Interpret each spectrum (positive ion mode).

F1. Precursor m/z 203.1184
strong (>30%): 144.0815 [C10H10N+ from *CCc1c[nH]c2ccccc12]
medium (5-30%): 91.0546 [C7H7+] 115.0547 [C9H7+] 117.0584 [C8H7N+•] 143.0734 [C10H9N+•] 145.0845
weak (<5%): 155.0615 [C10H7N2+]
Result: Putatively N-Acetyltryptamine (C12H14N2O, [M+H]+): c1cccc2c(CCNC(C)=O)c[nH]c12. Retention time: 5.5 min.

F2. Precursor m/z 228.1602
strong (>30%): 100.1124 [C6H14N+] 111.0447 [C6H7O2+]
medium (5-30%): 83.0857 [C6H11+] 101.0600 [C5H9O2+] 168.1385 [C10H18NO+] 210.1510 [C12H20NO2+]
weak (<5%): 55.0549 112.0489 146.0071
Result: C12H22NO3+; most likely C12H21NO3 as [M+H]+. No structure assigned. Confidence 0.72. Retention time: 5.5 min.
Structure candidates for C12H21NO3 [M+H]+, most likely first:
- C=CCCCCNC(=O)CCCCC(=O)O (in silico) 0.09
- 6-(cyclohexylamino)-6-oxohexanoic acid, O=C(O)CCCCC(=O)NC1CCCCC1 0.06
- something else 0.85

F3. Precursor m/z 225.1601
strong (>30%): 121.0765 [C7H9N2+] 165.1400 [C10H17N2+] 207.1495 [C12H19N2O+] 225.1598 [precursor]
medium (5-30%): 80.0496 [C5H6N+] 94.0656 [C6H8N+] 95.0636 100.1133 [C6H14N+] 122.0847 [C7H10N2+•] 123.0918 [C7H11N2+] 134.0853 [C8H10N2+•] 135.0913 [C8H11N2+] 177.1399 [C11H17N2+] 183.1142 [C9H15N2O2+] 208.1518
weak (<5%): 55.0544 [C4H7+] 82.0659 [C5H8N+] 148.0925
Result: Ion formula C12H21N2O2+; adduct and structure open. Confidence 0.99. Retention time: 5.5 min.

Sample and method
Species: Streptomyces sp. BRA-346
MS platform: ESI-qQTOF Impact II
Medium: A1 medium
Dose: 100 ug/ml
Treatment: ampicillin
Project: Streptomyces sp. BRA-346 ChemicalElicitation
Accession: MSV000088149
